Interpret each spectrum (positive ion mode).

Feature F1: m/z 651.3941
85.0273 34 C4H5O2+
97.0633 11
103.0406 5
111.0443 19 C6H7O2+
112.0488 6
115.0392 6 C5H7O3+
129.0538 42 C6H9O3+
135.1172 32
147.0644 34 C6H11O4+
153.1268 80 C10H17O+
171.1379 100 C10H19O2+
172.1422 20
183.0611 13
189.1479 11 C10H21O3+
201.0752 12 C9H13O5+
211.0906 7
239.0919 31
257.1020 13 C12H17O6+
275.1111 23 C12H19O7+
293.1200 22
320.2172 7
359.2789 10 C20H39O5+
Interpretation: C32H59O13+; most likely C32H58O13 as [M+H]+. No structure assigned. Class: Fatty Acyls. Estimated probability 0.96. Elutes at 6.7 min.
Candidates for C32H58O13 [M+H]+, with the chance of each: Rha-Rha-C10-C10, CCCCCCCC(CC(=O)O)OC(=O)CC(CCCCCCC)OC1OC(C)C(O)C(O)C1OC1OC(C)C(O)C(O)C1O 49%; CCCCCCCC(CC(=O)O)OC(=O)CC(CCCCCCC)OC1OC(C)C(O)C(OC2OC(C)C(O)C(O)C2O)C1O 8%; none of these 43%

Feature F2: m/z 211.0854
168.0673 100 C11H8N2+•
182.0832 7
183.0904 33 C12H11N2+
196.0616 35 C12H8N2O+•
211.0861 43 C13H11N2O+ precursor
Interpretation: Pyocyanin, C13H10N2O, [M+H]+, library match (level 2). SMILES Cn1c2cccc(=O)c-2nc2ccccc21. Belongs to Diazanaphthalenes. Elutes at 1.1 min.

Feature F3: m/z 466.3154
119.0854 10 C9H11+
123.0789 13
143.0850 12 C11H11+
145.1003 13 C11H13+
147.1163 12 C11H15+
158.0809 28 C7H12NO3+
175.1122 14
185.1315 14 C14H17+
199.1469 34 C15H19+
209.1315 15 C16H17+
211.1459 15 C16H19+
213.1629 34 C16H21+
225.1640 11
227.1422 37 C16H19O+
229.1572 17 C16H21O+
241.1959 12
293.2255 20
319.2421 35 C24H31+
320.2465 25
337.2498 74 C24H33O+
412.2813 100 C26H38NO3+
430.2945 18 C26H40NO4+
Interpretation: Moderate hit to glycocholic acid, CC(CCC(=O)NCC(=O)O)C1CCC2C3C(O)CC4CC(O)CCC4(C)C3CC(O)C12C; C26H43NO6 as [M+H]+. The formula is firmer than the structure. (Lipids and lipid-like molecules / Steroids and steroid derivatives). Elutes at 4.6 min.

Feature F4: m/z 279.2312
67.0533 58 C5H7+
81.0686 100 C6H9+
83.0483 10 C5H7O+
84.9586 7
91.0541 44 C7H7+
95.0849 80 C7H11+
105.0686 9 C8H9+
107.0846 17 C8H11+
108.0882 11
109.1000 26 C8H13+
119.0848 17 C9H11+
121.1013 30 C9H13+
123.1178 11
131.0875 22
133.1000 27 C10H13+
135.1149 22
145.0988 11
149.0969 12
153.0966 7
165.9015 6
175.0626 15
203.0624 7
Interpretation: Composition C18H31O2+; not identified further. Estimated probability 1.00. Elutes at 6.8 min.

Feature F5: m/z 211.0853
168.0675 100 C11H8N2+•
183.0901 30 C12H11N2+
196.0623 36 C12H8N2O+•
197.0661 3
211.0861 53 C13H11N2O+ precursor
Interpretation: Putatively Pyocyanin (C13H10N2O, [M+H]+): c1cccc2nc3c(=O)cccc-3n(C)c12. Class: Organoheterocyclic compounds > Diazanaphthalenes. Elutes at 1.1 min.

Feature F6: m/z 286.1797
116.0504 6
130.0648 10 C9H8N+
132.0431 11 C8H6NO+
144.0437 11 C9H6NO+
146.0582 5
158.0599 100 C10H8NO+
162.0550 12 C9H8NO2+
172.0732 30
174.0551 8
175.0625 46 C10H9NO2+•
184.0732 19
185.0810 7
186.0925 10
188.0726 5
196.0736 7
198.0892 9 C13H12NO+
200.1019 5
202.0865 4
210.0897 7
212.1059 11 C14H14NO+
244.1354 3
286.1800 33 C18H24NO2+ precursor
Interpretation: C18H24NO2+; most likely C18H23NO2 as [M+H]+. No structure assigned. Class: Quinolines and derivatives. Estimated probability 0.98. Elutes at 5.5 min.
Candidates for C18H23NO2 [M+H]+, with the chance of each: CCCCCC=CCc1c(C)c(O)c2ccccc2[n+]1[O-] 31%; 1-hydroxy-2-(non-1-en-1-yl)quinolin-4-one, CCCCCCCC=Cc1cc(=O)c2ccccc2n1O 4%; none of these 65%

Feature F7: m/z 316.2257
107.0749 3
144.0421 10
158.0595 8 C10H8NO+
159.0671 92 C10H9NO+•
162.0546 8 C9H8NO2+
172.0740 7 C11H10NO+
186.0904 16 C12H12NO+
214.1205 5 C14H16NO+
298.2187 9
316.2264 100 C20H30NO2+ precursor
Interpretation: C20H30NO2+; most likely C20H29NO2 as [M+H]+. No structure assigned. Class: Quinolines and derivatives. Estimated probability 0.96. Elutes at 6.9 min.
Candidates for C20H29NO2 [M+H]+, with the chance of each: CCCCCCCCCCCc1cc(O)c2ccccc2[n+]1[O-] (in silico) 13%; none of these 87%

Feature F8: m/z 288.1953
144.0435 10 C9H6NO+
158.0594 8 C10H8NO+
159.0675 100 C10H9NO+•
162.0542 15 C9H8NO2+
172.0750 20 C11H10NO+
175.0621 6
186.0905 30 C12H12NO+
270.1837 3
288.1956 86 C18H26NO2+ precursor
Interpretation: Composition C18H26NO2+; not identified further. Class: Quinolines and derivatives. Estimated probability 1.00. Elutes at 6.1 min.

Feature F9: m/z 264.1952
120.0431 19 C7H6NO+
137.0463 100 C7H7NO2+•
146.0592 4
152.0706 46 C8H10NO2+
175.0611 9
261.1692 12
Interpretation: C16H26NO2+; most likely C16H25NO2 as [M+H]+. No structure assigned. Class: Benzene and substituted derivatives. Estimated probability 0.94. Elutes at 7.8 min.
Candidates for C16H25NO2 [M+H]+, with the chance of each: 2-ethylhexyl 4-(methylamino)benzoate, CCCCC(CC)COC(=O)c1ccc(NC)cc1 30%; octan-2-yl 4-(methylamino)benzoate, CCCCCCC(C)OC(=O)c1ccc(NC)cc1 8%; none of these 62%

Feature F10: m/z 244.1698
130.0643 5 C9H8N+
158.0593 4
159.0680 100 C10H9NO+•
160.0717 12
172.0753 35 C11H10NO+
173.0807 7
244.1698 78 C16H22NO+ precursor
Interpretation: HHQ, CCCCCCCc1cc(=O)c2ccccc2[nH]1; C16H21NO, [M+H]+. No standard was run. Class: Quinolines and derivatives. Estimated probability 1.00. Elutes at 5.1 min.
Candidates for C16H21NO [M+H]+, with the chance of each: HHQ, CCCCCCCc1cc(=O)c2ccccc2[nH]1 100%; none of these 0%

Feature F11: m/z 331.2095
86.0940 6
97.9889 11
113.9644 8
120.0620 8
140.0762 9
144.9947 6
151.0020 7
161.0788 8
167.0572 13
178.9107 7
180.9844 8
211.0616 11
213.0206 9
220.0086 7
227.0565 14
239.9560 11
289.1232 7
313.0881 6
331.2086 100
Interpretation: No annotation. Elutes at 3.3 min.

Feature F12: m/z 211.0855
168.0676 100 C11H8N2+•
169.0702 8
183.0902 25 C12H11N2+
196.0618 37 C12H8N2O+•
211.0856 55 C13H11N2O+ precursor
Interpretation: Putatively Pyocyanin (C13H10N2O, [M+H]+): Cn1c2cccc(=O)c-2nc2ccccc21. Class: Organoheterocyclic compounds / Diazanaphthalenes. Elutes at 1.1 min.

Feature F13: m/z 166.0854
77.0369 43
79.0528 16
91.0529 14 C7H7+ benzyl/tropylium
100.9908 6
103.0528 100 C8H7+
105.0428 9
120.0795 70 C8H10N+ phenylalanine immonium
134.0101 5
Interpretation: Putatively Phenylalanine (C9H11NO2, [M+H]+): c1cccc(CC(N)C(=O)O)c1. Belongs to Organic acids and derivatives > Carboxylic acids and derivatives. Elutes at 0.6 min.

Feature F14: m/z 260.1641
84.9586 16
100.0786 9
114.9481 5
118.0609 6
121.0058 6
127.0219 6
141.9683 8
146.0596 27 C9H8NO+
156.0934 7
161.0331 7
175.0626 92 C10H9NO2+•
177.0419 6
181.9859 5
188.0703 19 C11H10NO2+
212.2357 6
230.2501 6
260.1634 100 C16H22NO2+ precursor
Interpretation: C16H22NO2+; most likely C16H21NO2 as [M+H]+. No structure assigned. Estimated probability 0.97. Elutes at 6.9 min.
Candidates for C16H21NO2 [M+H]+, with the chance of each: 2-heptyl-3-hydroxy-4(1H)-Quinolone, CCCCCCCc1nc2ccccc2c(O)c1O 31%; 3-hexyl-5-methoxy-2H-isoquinolin-1-one, CCCCCCc1cc2c(OC)cccc2c(=O)[nH]1 4%; none of these 65%

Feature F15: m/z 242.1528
84.9594 5
130.0639 6 C9H8N+
159.0675 100 C10H9NO+•
168.0800 4
172.0746 31 C11H10NO+
184.0735 24
198.0907 24 C13H12NO+
242.1544 38 C16H20NO+ precursor
Interpretation: Composition C16H20NO+; not identified further. Class: Quinolines and derivatives. Estimated probability 1.00. Elutes at 4.9 min.

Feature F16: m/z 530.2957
70.0639 11 C4H8N+
120.0814 10
127.0852 27 C6H11N2O+
155.0815 34 C7H11N2O2+
156.0854 3
229.1541 100 C11H21N2O3+
274.1556 6
284.1383 4 C16H18N3O2+
302.1497 8
376.2207 7 C20H30N3O4+
530.3015 4
Interpretation: C27H40N5O6+; most likely C27H39N5O6 as [M+H]+. No structure assigned. Class: Polypeptides. Estimated probability 0.98. Elutes at 3.3 min.
Candidates for C27H39N5O6 [M+H]+, with the chance of each: CCC(C)C(NC(=O)C1CCCN1C(=O)C(Cc1ccccc1)NC(=O)C1CCCN1C(=O)CN)C(=O)O 49%; CC(C)CC(NC(=O)C1CCCN1C(=O)C(Cc1ccccc1)NC(=O)C1CCCN1C(=O)CN)C(=O)O 21%; none of these 30%

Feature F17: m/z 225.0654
152.0491 10 C11H6N+
179.0599 100 C12H7N2+
180.0623 12
207.0547 19 C13H7N2O+
Interpretation: Neutral formula C13H8N2O2 ([M+H]+); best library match phenazine-1-carboxylic acid, SMILES O=C(O)c1cccc2nc3ccccc3nc12. Compound class: Diazanaphthalenes. Elutes at 4.3 min.

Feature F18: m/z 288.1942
144.0442 7 C9H6NO+
158.0591 9 C10H8NO+
159.0676 100 C10H9NO+•
160.0707 8
162.0544 14 C9H8NO2+
172.0751 19 C11H10NO+
173.0809 5
175.0622 3
186.0907 26 C12H12NO+
288.1960 92 C18H26NO2+ precursor
Interpretation: Composition C18H26NO2+; not identified further. Class: Quinolines and derivatives. Estimated probability 1.00. Elutes at 6.0 min.

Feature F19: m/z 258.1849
57.0312 6
97.9894 8
101.9497 9
111.0795 8 C7H11O+
132.9969 5
137.0978 9
141.0691 5 C11H9+
144.0446 5 C9H6NO+
159.0677 77 C10H9NO+•
161.0698 8
172.0755 25 C11H10NO+
175.0627 28
184.0738 22
190.0841 5
203.0244 5
256.1664 10
258.1847 100 C17H24NO+ precursor
Interpretation: C17H24NO+; most likely C17H23NO as [M+H]+. No structure assigned. Class: Quinolines and derivatives. Estimated probability 0.94. Elutes at 5.6 min.
Candidates for C17H23NO [M+H]+, with the chance of each: 2-n-octyl-4-hydroxyquinoline, CCCCCCCCc1cc(=O)c2ccccc2[nH]1 43%; 2-(6-methylheptyl)-1H-quinolin-4-one, CC(C)CCCCCc1cc(=O)c2ccccc2[nH]1 5%; 2-(5-methylheptyl)-1H-quinolin-4-one, CCC(C)CCCCc1cc(=O)c2ccccc2[nH]1 4%; 2-(4-methylheptyl)-1H-quinolin-4-one, CCCC(C)CCCc1cc(=O)c2ccccc2[nH]1 3%; 6-butyl-2-(2-methylpropyl)-1H-quinolin-4-one, CCCCc1ccc2[nH]c(CC(C)C)cc(=O)c2c1 3%; none of these 42%

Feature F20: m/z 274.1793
130.0642 5 C9H8N+
144.0449 14
159.0675 100 C10H9NO+•
160.0713 7
162.0534 20 C9H8NO2+
172.0753 25 C11H10NO+
175.0615 8
186.0907 26 C12H12NO+
214.1256 3
228.1406 4
256.1697 4
274.1794 58 C17H24NO2+ precursor
Interpretation: C17H24NO2+; most likely C17H23NO2 as [M+H]+. No structure assigned. Class: Quinolines and derivatives. Estimated probability 0.99. Elutes at 5.6 min.
Candidates for C17H23NO2 [M+H]+, with the chance of each: 2-n-octyl-4-hydroxyquinoline N-oxide, CCCCCCCCc1cc(O)c2ccccc2[n+]1[O-] 48%; 2-heptyl-1-methoxy-4(1H)-quinolinone, CCCCCCCc1cc(=O)c2ccccc2n1OC 5%; none of these 47%

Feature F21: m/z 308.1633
97.9905 13
117.9942 5
145.0514 9
146.0570 6
159.0664 11 C10H9NO+•
172.0711 7
183.0651 10
196.0722 16
198.0919 5
206.0954 5 C15H12N+
209.0826 91 C14H11NO+•
210.0896 42 C14H12NO+
222.0907 86 C15H12NO+
233.0845 6
234.0895 10 C16H12NO+
236.1086 7
238.0813 6
251.0916 39 C16H13NO2+•
260.1039 6
265.1094 5
280.1700 6
308.1649 100 C20H22NO2+ precursor
Interpretation: Composition C20H22NO2+; not identified further. Estimated probability 0.96. Elutes at 5.6 min.

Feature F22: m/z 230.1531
120.0428 5
130.0633 9
158.0588 8 C10H8NO+
159.0668 100 C10H9NO+•
172.0744 28 C11H10NO+
230.1529 41 C15H20NO+ precursor
Interpretation: C15H20NO+; most likely C15H19NO as [M+H]+. No structure assigned. Class: Quinolines and derivatives. Estimated probability 0.97. Elutes at 4.6 min.
Candidates for C15H19NO [M+H]+, with the chance of each: 2-hexyl-1H-quinolin-4-one, CCCCCCc1cc(=O)c2ccccc2[nH]1 (in silico) 19%; 2-(2,3-dimethylbutyl)quinoline-4-one, CC(C)C(C)Cc1cc(=O)c2ccccc2[nH]1 7%; none of these 74%

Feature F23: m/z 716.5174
69.0702 7 C5H9+
81.0689 12 C6H9+
97.0988 11
105.0674 7
151.1521 13
161.1350 8
184.0731 100 C5H15NO4P+
215.1054 6 C14H15O2+
239.2314 11
265.2550 8
271.0992 6
365.8151 6
371.1666 7
407.7499 8
426.1873 6
443.2172 5
451.2034 6
575.5002 92 C37H67O4+
577.5188 81 C37H69O4+
579.5194 6
594.2759 6
636.6344 6
Interpretation: Composition C39H75NO8P+; not identified further. Class: Glycerophospholipids. Estimated probability 0.95. Elutes at 7.6 min.

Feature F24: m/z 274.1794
93.0672 4
106.0648 5 C7H8N+
120.0425 7
121.0473 4
130.0676 6
144.0438 17 C9H6NO+
159.0673 100 C10H9NO+•
162.0548 24 C9H8NO2+
172.0731 37
173.0786 6
179.0034 4
186.0900 60 C12H12NO+
200.1040 6
228.1337 5
239.0522 7
274.1799 73 C17H24NO2+ precursor
Interpretation: C17H24NO2+; most likely C17H23NO2 as [M+H]+. No structure assigned. Class: Quinolines and derivatives. Estimated probability 0.95. Elutes at 5.6 min.
Candidates for C17H23NO2 [M+H]+, with the chance of each: 2-n-octyl-4-hydroxyquinoline N-oxide, CCCCCCCCc1cc(O)c2ccccc2[n+]1[O-] 48%; 2-heptyl-1-methoxy-4(1H)-quinolinone, CCCCCCCc1cc(=O)c2ccccc2n1OC 5%; none of these 47%

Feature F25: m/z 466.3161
76.0385 8 C2H6NO2+
107.0845 9 C8H11+
147.1163 8 C11H15+
158.0804 25 C7H12NO3+
159.1159 12 C12H15+
161.1308 10 C12H17+
185.1321 9 C14H17+
199.1478 20 C15H19+
209.1321 24 C16H17+
211.1464 11 C16H19+
213.1626 24 C16H21+
225.1640 9
227.1425 40 C16H19O+
239.1796 8
241.1931 8 C18H25+
295.2424 9
319.2413 44 C24H31+
337.2520 76 C24H33O+
338.2537 18
412.2843 100 C26H38NO3+
413.2866 23
430.2935 10 C26H40NO4+
Interpretation: [M+H]+ of glycocholic acid (C26H43NO6); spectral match. C12C(O)CC3CC(O)CCC3(C)C1CC(O)C1(C)C(C(C)CCC(=O)NCC(=O)O)CCC21. Class: Lipids and lipid-like molecules / Steroids and steroid derivatives. Elutes at 4.6 min.

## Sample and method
Species: Pseudomonas aeruginosa
Mass spectrometer: impact
Study design: Pseudomonas aeruginosa PAO1 was grown statically for 72 h in synthetic cystic fibrosis sputum medium (SCFM1) with or without 0.5% porcine gastric mucin. The study asks how mucin changes secondary metabolite production, including siderophores. Uninoculated medium controls and standard mixes were also run.
Strain: PAO1
Time: 72 h
Medium: SCFM1 with 0.5% porcine gastric mucin
Title: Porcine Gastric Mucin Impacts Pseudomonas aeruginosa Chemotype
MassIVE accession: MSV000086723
